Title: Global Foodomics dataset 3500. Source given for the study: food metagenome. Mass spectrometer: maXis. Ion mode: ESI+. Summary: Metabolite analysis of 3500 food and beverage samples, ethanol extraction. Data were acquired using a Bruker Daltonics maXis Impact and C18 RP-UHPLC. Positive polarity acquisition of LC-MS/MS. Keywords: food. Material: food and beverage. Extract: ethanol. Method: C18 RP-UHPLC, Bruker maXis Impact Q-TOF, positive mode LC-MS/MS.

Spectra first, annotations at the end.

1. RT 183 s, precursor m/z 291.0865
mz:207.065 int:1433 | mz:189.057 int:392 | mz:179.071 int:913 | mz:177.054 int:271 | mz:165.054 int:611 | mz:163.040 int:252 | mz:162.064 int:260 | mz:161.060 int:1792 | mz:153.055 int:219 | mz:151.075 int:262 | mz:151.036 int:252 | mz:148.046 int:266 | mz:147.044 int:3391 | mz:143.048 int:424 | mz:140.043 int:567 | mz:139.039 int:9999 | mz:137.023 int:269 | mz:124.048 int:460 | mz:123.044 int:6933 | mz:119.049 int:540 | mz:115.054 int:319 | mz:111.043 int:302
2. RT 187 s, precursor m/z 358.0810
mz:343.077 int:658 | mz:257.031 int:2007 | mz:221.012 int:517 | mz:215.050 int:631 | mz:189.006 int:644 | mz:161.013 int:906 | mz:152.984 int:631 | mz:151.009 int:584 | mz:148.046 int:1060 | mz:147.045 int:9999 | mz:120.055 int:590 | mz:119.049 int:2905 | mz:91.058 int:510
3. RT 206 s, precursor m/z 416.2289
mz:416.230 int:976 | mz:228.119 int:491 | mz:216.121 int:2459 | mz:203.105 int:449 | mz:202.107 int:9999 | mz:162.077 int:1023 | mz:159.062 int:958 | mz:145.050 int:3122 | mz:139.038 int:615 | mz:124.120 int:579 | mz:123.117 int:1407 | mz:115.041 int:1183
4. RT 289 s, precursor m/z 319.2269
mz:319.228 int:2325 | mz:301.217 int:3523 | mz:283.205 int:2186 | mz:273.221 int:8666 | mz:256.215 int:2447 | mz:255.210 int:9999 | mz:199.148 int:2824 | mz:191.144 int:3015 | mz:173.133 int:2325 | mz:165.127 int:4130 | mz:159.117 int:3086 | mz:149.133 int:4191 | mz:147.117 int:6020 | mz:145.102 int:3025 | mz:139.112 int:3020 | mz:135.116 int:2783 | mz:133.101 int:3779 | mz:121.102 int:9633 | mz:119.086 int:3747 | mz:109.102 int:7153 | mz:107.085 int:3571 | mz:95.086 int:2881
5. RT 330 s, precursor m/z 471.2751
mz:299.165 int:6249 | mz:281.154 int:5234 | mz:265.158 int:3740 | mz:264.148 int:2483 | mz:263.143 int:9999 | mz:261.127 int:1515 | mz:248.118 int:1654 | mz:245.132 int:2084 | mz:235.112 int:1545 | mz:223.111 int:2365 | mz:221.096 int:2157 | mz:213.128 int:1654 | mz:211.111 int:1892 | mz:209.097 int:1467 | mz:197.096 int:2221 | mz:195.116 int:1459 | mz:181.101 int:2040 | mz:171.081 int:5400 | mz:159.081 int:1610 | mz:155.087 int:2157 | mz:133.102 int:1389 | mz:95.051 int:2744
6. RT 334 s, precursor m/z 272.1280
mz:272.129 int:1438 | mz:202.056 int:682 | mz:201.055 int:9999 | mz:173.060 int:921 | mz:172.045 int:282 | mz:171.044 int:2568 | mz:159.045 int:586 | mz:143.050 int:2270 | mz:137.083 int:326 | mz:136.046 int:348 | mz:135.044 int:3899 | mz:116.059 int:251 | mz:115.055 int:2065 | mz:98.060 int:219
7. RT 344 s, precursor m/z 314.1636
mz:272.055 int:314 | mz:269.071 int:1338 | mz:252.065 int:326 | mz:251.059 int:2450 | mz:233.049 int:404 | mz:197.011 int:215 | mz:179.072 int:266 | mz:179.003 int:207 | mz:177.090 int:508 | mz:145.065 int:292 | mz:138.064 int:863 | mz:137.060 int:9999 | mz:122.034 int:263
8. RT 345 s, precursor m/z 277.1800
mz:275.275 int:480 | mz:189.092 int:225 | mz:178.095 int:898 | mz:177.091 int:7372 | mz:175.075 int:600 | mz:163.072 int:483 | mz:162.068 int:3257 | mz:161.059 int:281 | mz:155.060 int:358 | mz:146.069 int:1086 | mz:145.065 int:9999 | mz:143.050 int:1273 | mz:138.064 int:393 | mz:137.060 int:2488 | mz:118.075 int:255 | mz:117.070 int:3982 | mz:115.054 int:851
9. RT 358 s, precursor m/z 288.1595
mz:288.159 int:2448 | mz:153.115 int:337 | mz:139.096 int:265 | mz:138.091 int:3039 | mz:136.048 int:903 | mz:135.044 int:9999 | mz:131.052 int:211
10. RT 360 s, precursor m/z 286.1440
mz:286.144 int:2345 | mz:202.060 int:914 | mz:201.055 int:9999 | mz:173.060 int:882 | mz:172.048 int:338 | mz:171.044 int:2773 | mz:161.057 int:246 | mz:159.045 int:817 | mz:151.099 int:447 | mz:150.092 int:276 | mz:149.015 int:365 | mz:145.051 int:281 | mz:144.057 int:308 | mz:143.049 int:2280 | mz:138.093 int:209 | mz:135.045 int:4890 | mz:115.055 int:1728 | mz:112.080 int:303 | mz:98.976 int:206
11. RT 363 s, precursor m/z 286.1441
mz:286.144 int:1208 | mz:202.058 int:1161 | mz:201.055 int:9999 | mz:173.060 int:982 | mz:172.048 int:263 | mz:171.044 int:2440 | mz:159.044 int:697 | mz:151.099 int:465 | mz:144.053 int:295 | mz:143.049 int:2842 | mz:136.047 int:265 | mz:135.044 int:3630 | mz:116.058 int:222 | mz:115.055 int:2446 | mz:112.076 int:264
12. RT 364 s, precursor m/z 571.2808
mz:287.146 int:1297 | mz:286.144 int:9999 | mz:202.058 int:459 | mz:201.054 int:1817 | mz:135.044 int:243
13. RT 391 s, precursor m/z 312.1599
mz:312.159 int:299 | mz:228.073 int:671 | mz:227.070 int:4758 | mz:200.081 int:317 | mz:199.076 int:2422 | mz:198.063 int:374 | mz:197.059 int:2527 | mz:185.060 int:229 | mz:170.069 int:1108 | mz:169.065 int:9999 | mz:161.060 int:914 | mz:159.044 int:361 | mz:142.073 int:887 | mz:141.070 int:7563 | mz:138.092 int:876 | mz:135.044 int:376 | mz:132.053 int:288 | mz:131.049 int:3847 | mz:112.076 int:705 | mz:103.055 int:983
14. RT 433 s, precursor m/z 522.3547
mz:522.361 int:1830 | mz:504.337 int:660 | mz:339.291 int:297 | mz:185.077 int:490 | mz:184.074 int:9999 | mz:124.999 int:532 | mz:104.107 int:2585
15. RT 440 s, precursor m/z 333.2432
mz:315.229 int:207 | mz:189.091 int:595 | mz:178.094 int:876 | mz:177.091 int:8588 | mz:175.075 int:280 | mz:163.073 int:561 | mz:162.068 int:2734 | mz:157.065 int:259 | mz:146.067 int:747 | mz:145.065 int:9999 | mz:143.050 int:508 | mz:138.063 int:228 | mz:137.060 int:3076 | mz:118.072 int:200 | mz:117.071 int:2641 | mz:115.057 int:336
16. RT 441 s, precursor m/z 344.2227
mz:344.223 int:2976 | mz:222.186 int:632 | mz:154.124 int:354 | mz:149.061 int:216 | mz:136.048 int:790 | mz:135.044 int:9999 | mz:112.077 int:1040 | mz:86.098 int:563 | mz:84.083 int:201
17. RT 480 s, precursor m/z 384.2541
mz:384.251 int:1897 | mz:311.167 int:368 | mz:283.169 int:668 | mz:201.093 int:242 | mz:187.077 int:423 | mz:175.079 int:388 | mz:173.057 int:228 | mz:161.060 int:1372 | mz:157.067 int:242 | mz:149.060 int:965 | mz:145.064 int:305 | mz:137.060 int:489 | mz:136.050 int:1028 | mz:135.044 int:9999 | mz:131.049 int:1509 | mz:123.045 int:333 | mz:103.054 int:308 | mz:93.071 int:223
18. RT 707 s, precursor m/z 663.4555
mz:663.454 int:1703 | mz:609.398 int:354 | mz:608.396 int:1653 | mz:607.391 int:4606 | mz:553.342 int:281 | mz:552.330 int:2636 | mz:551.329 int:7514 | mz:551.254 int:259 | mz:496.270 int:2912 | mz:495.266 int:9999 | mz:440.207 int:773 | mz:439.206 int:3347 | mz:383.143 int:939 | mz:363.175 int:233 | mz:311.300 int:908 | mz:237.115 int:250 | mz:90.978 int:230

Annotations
1 (291.0865): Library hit: epicatechin; C15H14O6; [M+H]+; Oc1cc(O)c2c(c1)OC(c1ccc(O)c(O)c1)C(O)C2. The spectrum does not separate it from 3`,4,4`,5,7-Pentahydroxyflavan (Oc1cc(O)c2c(c1)OC(c1ccc(O)c(O)c1)CC2O). Compound class: Phenylpropanoids and polyketides > Flavonoids.
2 (358.0810): Not annotated.
3 (416.2289): C20H34NO8+; most likely C20H33NO8 as [M+H]+. No structure assigned.
Chance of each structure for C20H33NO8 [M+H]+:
COC(=O)CCC(=O)OC1CC(C)(C)N(CCOC(=O)CCC(=O)O)C(C)(C)C1 (in silico) 0.21
none of these 0.79
4 (319.2269): The ion is C20H31O3+. Likely class: Prenol lipids.
5 (471.2751): C28H38O6, [M+H]+: CC1=C(CO)C(=O)OC(C(C)C2CCC3C4C5OC5C5(O)C=CCC(=O)C5(C)C4CCC23C)C1 or an isomer (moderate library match). Alternative with the same formula: Withastramonolide, 12-deoxy (CC1=C(CO)C(=O)OC(C(C)C2CCC3C4C5OC5C5(O)CC=CC(=O)C5(C)C4CCC23C)C1).
6 (272.1280): [M+H]+ of Piperyline (C16H17NO3); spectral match. O=C(C=CC=Cc1ccc2c(c1)OCO2)N1CCCC1 Isomers are not excluded. (Organoheterocyclic compounds / Benzodioxoles)
7 (314.1636): No annotation.
8 (277.1800): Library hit: 6-Gingerol; C17H26O4; [M+H-H2O]+; CCCCCC(O)CC(=O)CCc1ccc(O)c(OC)c1. Compound class: Benzenoids > Phenols.
9 (288.1595): [M+H]+, C17H21NO3, O=C(C=CCCc1ccc2c(c1)OCO2)N1CCCCC1, Piperanine [level 2]. Belongs to Organoheterocyclic compounds / Benzodioxoles.
10 (286.1440): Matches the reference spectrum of Piperine. Formula C17H19NO3, ion [M+H]+, structure O=C(C=CC=Cc1ccc2c(c1)OCO2)N1CCCCC1. Compound class: Alkaloids and derivatives.
11 (286.1441): Level 2: Piperine | C17H19NO3 | [M+H]+ | O=C(C=CC=Cc1ccc2c(c1)OCO2)N1CCCCC1. Compound class: Alkaloids and derivatives.
12 (571.2808): The ion is C34H39N2O6+. Likely class: Benzodioxoles. Confidence 1.00.
13 (312.1599): The ion is C19H22NO3+. Likely class: Benzodioxoles. Confidence 1.00.
14 (522.3547): Fragment formulas: 184.074 C5H15NO4P+, 104.107 C5H14NO+. Lipid: LPC 18:1 (C26H52NO7P, [M+H]+). The chain is known only by its carbons and double bonds.
15 (333.2432): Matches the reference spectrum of 10-Gingerol. Formula C21H34O4, ion [M+H-H2O]+, structure CCCCCCCCCC(O)CC(=O)CCc1ccc(O)c(OC)c1. The spectrum does not place double bonds or branches. Compound class: Benzenoids > Phenols.
16 (344.2227): [M+H]+, C21H29NO3, O=C(CCCCCCC=Cc1ccc2c(c1)OCO2)N1CCCCC1, Piperolein B [level 2]. Class: Benzodioxoles.
17 (384.2541): Fragments: 283.169 C19H23O2+, 161.060 C10H9O2+, 149.060 C9H9O2+, 137.060 C8H9O2+, 135.044 C8H7O2+, 131.049 C9H7O+. C24H33NO3, seen as [M+H]+. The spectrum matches guineensine, CC(C)CNC(=O)C=CC=CCCCCCCC=Cc1ccc2c(c1)OCO2 (MSI level 2). The spectrum does not place double bonds or branches. Belongs to Benzodioxoles.
18 (663.4555): Putatively Tris(2,4-di-tert-butylphenyl)phosphate (C42H63O4P, [M+H]+): CC(C)(C)c1ccc(OP(=O)(Oc2ccc(C(C)(C)C)cc2C(C)(C)C)Oc2ccc(C(C)(C)C)cc2C(C)(C)C)c(C(C)(C)C)c1. Compound class: Organic acids and derivatives / Organic phosphoric acids and derivatives.
